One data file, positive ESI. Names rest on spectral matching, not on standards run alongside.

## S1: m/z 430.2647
87.044 Th / 100 <C4H7O2+>
89.060 Th / 10 <C4H9O2+>
133.086 Th / 5 <C6H13O3+>
Likely formula C18H36O10 ([M+NH4]+, ion C18H40NO10+). (p = 1.00).
Candidates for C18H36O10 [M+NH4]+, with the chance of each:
CC(=O)OCCOCCOCCOCCOCCOCCOCCOCCO (in silico), p=0.19
OCCOCCOCCOC=COCCOCCOCCOCCOCCO, p=0.04
something else, p=0.77

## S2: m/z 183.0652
56.942 Th / 47
95.049 Th / 100 <C6H7O+ (loss of C3H4O3)>
113.964 Th / 79
123.044 Th / 79 <C7H7O2+ (loss of C2H4O2)>
140.048 Th / 28 <C7H8O3+•>
141.959 Th / 22
155.071 Th / 35 <C8H11O3+ (loss of CO)>
Likely formula C9H10O4 ([M+H]+, ion C9H11O4+). (p = 0.96).
Candidates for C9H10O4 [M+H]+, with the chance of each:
Syringaldehyde, COc1cc(C=O)cc(OC)c1O, p=0.37
something else, p=0.63

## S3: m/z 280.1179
89.038 Th / 24 <C7H5+>
117.034 Th / 19 <C8H5O+>
134.036 Th / 8
135.044 Th / 5 <C8H7O2+>
149.060 Th / 22 <C9H9O2+>
163.038 Th / 16 <C9H7O3+>
177.055 Th / 100 <C10H9O3+>
The ion is C14H18NO5+. (p = 1.00).

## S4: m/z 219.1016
91.054 Th / 31 <C7H7+>
129.070 Th / 38 <C10H9+ (loss of C3H6O3)>
131.050 Th / 23 <C9H7O+ (loss of C4H8O2)>
131.086 Th / 49 <C10H11+ (loss of C3H4O3)>
141.069 Th / 28 <C11H9+ (loss of C2H6O3)>
157.064 Th / 44 <C11H9O+ (loss of C2H6O2)>
174.068 Th / 92 <C11H10O2+•>
189.091 Th / 95 <C12H13O2+ (loss of CH2O)>
201.091 Th / 38 <C13H13O2+ (loss of H2O)>
219.102 Th / 100 <C13H15O3+ precursor>
The ion is C13H15O3+. (p = 1.00).

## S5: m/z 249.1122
91.054 Th / 16 <C7H7+>
128.062 Th / 19 <C10H8+•>
129.070 Th / 47 <C10H9+>
142.078 Th / 16 <C11H10+•>
144.058 Th / 18
157.065 Th / 14 <C11H9O+ (loss of C3H8O3)>
159.081 Th / 38 <C11H11O+ (loss of C3H6O3)>
187.076 Th / 31 <C12H11O2+ (loss of C2H6O2)>
204.078 Th / 20 <C12H12O3+•>
249.112 Th / 100 <C14H17O4+ precursor>
The ion is C14H17O4+. (p = 1.00).

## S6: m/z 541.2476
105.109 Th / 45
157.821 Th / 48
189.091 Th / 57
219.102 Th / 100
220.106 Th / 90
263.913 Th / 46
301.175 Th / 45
Not annotated.

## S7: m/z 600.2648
128.062 Th / 5
129.070 Th / 12 <C10H9+>
131.085 Th / 11 <C10H11+>
141.070 Th / 8 <C11H9+>
144.057 Th / 7
157.065 Th / 6 <C11H9O+>
159.080 Th / 17 <C11H11O+>
187.076 Th / 9 <C12H11O2+>
204.078 Th / 7
249.112 Th / 100 <C14H17O4+>
Likely formula C28H38O13 ([M+NH4]+, ion C28H42NO13+). Likely class: Lignan glycosides. (p = 0.98).
Candidates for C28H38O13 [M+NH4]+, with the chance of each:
Lyoniresinol 9'-glucoside, COc1cc(C2c3c(cc(OC)c(O)c3OC)CC(CO)C2COC2OC(CO)C(O)C(O)C2O)cc(OC)c1O, p=0.26
Lyoniresinol 9-glucoside, COc1cc(C2c3c(cc(OC)c(O)c3OC)CC(COC3OC(CO)C(O)C(O)C3O)C2CO)cc(OC)c1O, p=0.07
something else, p=0.67

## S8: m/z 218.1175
50.900 Th / 40
132.044 Th / 57 <C8H6NO+ (loss of C5H10O)>
146.060 Th / 52 <C9H8NO+ (loss of C4H8O)>
172.112 Th / 87 <C12H14N+ (loss of CH2O2)>
200.108 Th / 57 <C13H14NO+ (loss of H2O)>
218.118 Th / 100 <C13H16NO2+ precursor>
Likely formula C13H15NO2 ([M+H]+, ion C13H16NO2+). Likely class: Indoles and derivatives. (p = 0.86).
Candidates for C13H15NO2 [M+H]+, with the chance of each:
Securinine, O=C1C=C2C=CC3CC2(O1)C1CCCCN31, p=0.27
CC=C1CC2C(=O)n3cccc3C(O)C2C1, p=0.07
something else, p=0.66

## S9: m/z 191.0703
91.054 Th / 25 <C7H7+>
105.070 Th / 14 <C8H9+ (loss of C3H2O3)>
116.966 Th / 22
119.049 Th / 20 <C8H7O+ (loss of C3H4O2)>
132.057 Th / 25 <C9H8O+•>
133.028 Th / 18 <C8H5O2+ (loss of C3H6O)>
139.982 Th / 20
148.052 Th / 33 <C9H8O2+•>
163.075 Th / 48 <C10H11O2+ (loss of CO)>
191.070 Th / 100 <C11H11O3+ precursor>
The ion is C11H11O3+. Likely class: Cinnamic acids and derivatives. (p = 1.00).

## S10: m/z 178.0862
75.925 Th / 6
132.081 Th / 16 <C9H10N+ (loss of CH2O2)>
160.076 Th / 15 <C10H10NO+ (loss of H2O)>
178.086 Th / 100 <C10H12NO2+ precursor>
Likely formula C10H11NO2 ([M+H]+, ion C10H12NO2+). (p = 0.90).

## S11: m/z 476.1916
57.951 Th / 12
89.039 Th / 13 <C7H5+>
91.054 Th / 14 <C7H7+>
93.070 Th / 20 <C7H9+>
117.034 Th / 28 <C8H5O+>
121.065 Th / 63 <C8H9O+>
145.028 Th / 70 <C9H5O2+>
177.055 Th / 100 <C10H9O3+>
314.136 Th / 60 <C15H22O7+•>
361.695 Th / 11
The ion is C24H30NO9+. Likely class: Organooxygen compounds. (p = 1.00).

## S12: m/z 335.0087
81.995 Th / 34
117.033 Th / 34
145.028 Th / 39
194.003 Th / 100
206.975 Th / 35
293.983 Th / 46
Unassigned.

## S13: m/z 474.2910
87.044 Th / 100 <C4H7O2+>
89.060 Th / 15 <C4H9O2+>
133.086 Th / 7 <C6H13O3+>
Likely formula C20H40O11 ([M+NH4]+, ion C20H44NO11+). Likely class: Organooxygen compounds. (p = 1.00).
Candidates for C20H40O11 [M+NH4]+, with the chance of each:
CC(=O)OCCOCCOCCOCCOCCOCCOCCOCCOCCO (in silico), p=0.23
something else, p=0.77

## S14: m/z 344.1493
59.919 Th / 28
117.033 Th / 53 <C8H5O+>
139.176 Th / 29
145.028 Th / 50 <C9H5O2+>
148.050 Th / 29
149.059 Th / 31 <C9H9O2+>
177.055 Th / 100 <C10H9O3+>
224.751 Th / 30
The ion is C19H22NO5+. (p = 1.00).

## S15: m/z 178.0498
94.065 Th / 2 <C6H8N+ (loss of C3O3)>
95.049 Th / 4 <C6H7O+ (loss of C3HNO2)>
105.045 Th / 3
107.037 Th / 5 <C6H5NO+•>
117.021 Th / 3
130.040 Th / 2
135.031 Th / 13 <C7H5NO2+•>
160.039 Th / 18 <C9H6NO2+ (loss of H2O)>
163.027 Th / 7 <C8H5NO3+•>
178.050 Th / 100 <C9H8NO3+ precursor>
Likely formula C9H7NO3 ([M+H]+, ion C9H8NO3+). (p = 0.95).
Candidates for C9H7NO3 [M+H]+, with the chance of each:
4-methoxyindoline-2,3-dione, COc1cccc2c1C(=O)C(=O)N2, p=0.14
5-Methoxyisatin, COc1ccc2c(c1)C(=O)C(=O)N2, p=0.14
7-methoxy-1H-indole-2,3-dione, COc1cccc2c1NC(=O)C2=O, p=0.11
9-methoxy-3-azabicyclo[3.3.1]nona-1(9),5,7-triene-2,4-dione, COc1c2cccc1C(=O)NC2=O, p=0.07
6-Methoxyindoline-2,3-dione, COc1ccc2c(c1)NC(=O)C2=O, p=0.03
something else, p=0.51

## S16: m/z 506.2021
89.039 Th / 9 <C7H5+>
91.054 Th / 10 <C7H7+>
117.033 Th / 30 <C8H5O+>
119.050 Th / 5 <C8H7O+>
145.028 Th / 53 <C9H5O2+>
149.060 Th / 11 <C9H9O2+>
151.076 Th / 6
177.055 Th / 100 <C10H9O3+>
344.150 Th / 6 <C19H22NO5+>
The ion is C25H32NO10+. Likely class: Organooxygen compounds. (p = 0.99).

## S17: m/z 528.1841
69.033 Th / 2 <C4H5O+>
117.034 Th / 2 <C8H5O+>
135.044 Th / 2 <C8H7O2+>
163.039 Th / 7 <C9H7O3+>
164.042 Th / 4
347.072 Th / 3
348.077 Th / 6
366.131 Th / 22 <C19H21NNaO5+>
509.585 Th / 2
528.184 Th / 100 <C25H31NNaO10+ precursor>
Likely formula C25H31NO10 ([M+Na]+, ion C25H31NNaO10+). Likely class: Organooxygen compounds. Another ion of the same compound would help confirm this. (p = 0.90).

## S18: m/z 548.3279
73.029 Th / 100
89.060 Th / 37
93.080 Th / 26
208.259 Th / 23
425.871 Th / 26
Not annotated.

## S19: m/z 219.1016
115.054 Th / 25 <C9H7+>
129.070 Th / 58 <C10H9+ (loss of C3H6O3)>
131.085 Th / 38 <C10H11+ (loss of C3H4O3)>
141.070 Th / 45 <C11H9+ (loss of C2H6O3)>
157.065 Th / 27 <C11H9O+ (loss of C2H6O2)>
158.072 Th / 38 <C11H10O+•>
174.068 Th / 85 <C11H10O2+•>
189.091 Th / 98 <C12H13O2+ (loss of CH2O)>
201.091 Th / 38 <C13H13O2+ (loss of H2O)>
219.102 Th / 100 <C13H15O3+ precursor>
The ion is C13H15O3+. (p = 1.00).

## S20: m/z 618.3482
67.054 Th / 25 <C5H7+>
85.029 Th / 49 <C4H5O2+>
91.054 Th / 41 <C7H7+>
93.070 Th / 28 <C7H9+>
95.085 Th / 32 <C7H11+>
131.086 Th / 37 <C10H11+>
143.086 Th / 23 <C11H11+>
265.196 Th / 24 <C20H25+>
283.206 Th / 100 <C20H27O+>
301.216 Th / 26 <C20H29O2+>
Likely formula C30H48O12 ([M+NH4]+, ion C30H52NO12+). (p = 0.98).

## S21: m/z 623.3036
203.053 Th / 20 <C6H12NaO6+>
383.220 Th / 5 <C22H32NaO4+>
443.240 Th / 6 <C24H36NaO6+>
563.283 Th / 42 <C28H44NaO10+ (loss of C2H4O2)>
623.304 Th / 100 <C30H48NaO12+ precursor>
Likely formula C30H48O12 ([M+Na]+, ion C30H48NaO12+). Likely class: Prenol lipids. (p = 0.98).

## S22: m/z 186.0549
55.935 Th / 44
74.991 Th / 37
89.038 Th / 100 <C7H5+ (loss of C4H3NO2)>
117.033 Th / 84 <C8H5O+ (loss of C3H3NO)>
150.051 Th / 36
186.055 Th / 64 <C11H8NO2+ precursor>
The ion is C11H8NO2+. (p = 0.97).

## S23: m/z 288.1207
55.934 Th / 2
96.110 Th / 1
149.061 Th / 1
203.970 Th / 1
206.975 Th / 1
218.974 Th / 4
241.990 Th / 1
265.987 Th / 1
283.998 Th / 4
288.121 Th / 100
Not annotated.

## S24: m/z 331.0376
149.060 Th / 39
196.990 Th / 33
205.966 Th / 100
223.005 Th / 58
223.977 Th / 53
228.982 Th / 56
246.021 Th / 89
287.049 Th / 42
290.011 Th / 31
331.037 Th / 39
Unknown.

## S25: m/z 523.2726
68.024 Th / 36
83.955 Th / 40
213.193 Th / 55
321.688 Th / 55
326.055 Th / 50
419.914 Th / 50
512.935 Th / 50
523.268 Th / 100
Unassigned.

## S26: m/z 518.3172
87.044 Th / 100 <C4H7O2+>
89.060 Th / 14 <C4H9O2+>
133.086 Th / 6 <C6H13O3+>
Likely formula C22H44O12 ([M+NH4]+, ion C22H48NO12+). Likely class: Carboxylic acids and derivatives. (p = 1.00).
Candidates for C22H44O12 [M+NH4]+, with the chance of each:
CC(=O)OCCOCCOCCOCCOCCOCCOCCOCCOCCOCCO (in silico), p=0.21
COC(=O)CCOCCOCCOCCOCCOCCOCCOCCOCCOCCO, p=0.03
something else, p=0.76

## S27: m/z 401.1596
89.059 Th / 34 <C4H9O2+>
156.056 Th / 34 <C11H8O+•>
167.071 Th / 100 <C9H11O3+>
208.051 Th / 55 <C14H8O2+•>
217.087 Th / 41 <C13H13O3+>
223.969 Th / 31
245.189 Th / 31
291.095 Th / 29
315.086 Th / 55 <C17H15O6+ (loss of C5H10O)>
330.111 Th / 83 <C18H18O6+•>
The ion is C22H25O7+. (p = 1.00).
Candidates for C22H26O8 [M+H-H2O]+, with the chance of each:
syringaresinol, COc1cc(C2OCC3C(c4cc(OC)c(O)c(OC)c4)OCC23)cc(OC)c1O, p=0.30
something else, p=0.70

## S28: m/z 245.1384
55.054 Th / 100 <C4H7+>
57.034 Th / 20 <C3H5O+>
83.086 Th / 33 <C6H11+>
97.101 Th / 58 <C7H13+>
125.096 Th / 42 <C8H13O+>
184.195 Th / 21
236.809 Th / 19
The ion is C12H21O5+. (p = 1.00).

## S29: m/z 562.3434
87.044 Th / 100 <C4H7O2+>
89.060 Th / 17 <C4H9O2+>
133.086 Th / 8 <C6H13O3+>
482.985 Th / 5
490.572 Th / 5
Likely formula C24H48O13 ([M+NH4]+, ion C24H52NO13+). Likely class: Organooxygen compounds. (p = 0.99).
Candidates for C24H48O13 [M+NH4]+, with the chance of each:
CC(=O)OCCOCCOCCOCCOCCOCCOCCOCCOCCOCCOCCO (in silico), p=0.22
something else, p=0.78

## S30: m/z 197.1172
91.054 Th / 49 <C7H7+>
93.070 Th / 33 <C7H9+>
95.049 Th / 19 <C6H7O+>
105.070 Th / 67 <C8H9+ (loss of C3H8O3)>
107.085 Th / 83 <C8H11+ (loss of C3H6O3)>
133.101 Th / 83 <C10H13+ (loss of CH2O2 + H2O)>
135.117 Th / 54 <C10H15+ (loss of CH2O3)>
161.096 Th / 34 <C11H13O+ (loss of 2 H2O)>
179.107 Th / 100 <C11H15O2+ (loss of H2O)>
197.117 Th / 94 <C11H17O3+ precursor>
[M+H]+, C11H16O3, CC1(C)CC(O)CC2(C)OC(=O)C=C12, Loliolide [level 2] Regioisomers cannot be ruled out by MS2. Class: Organoheterocyclic compounds / Benzofurans.
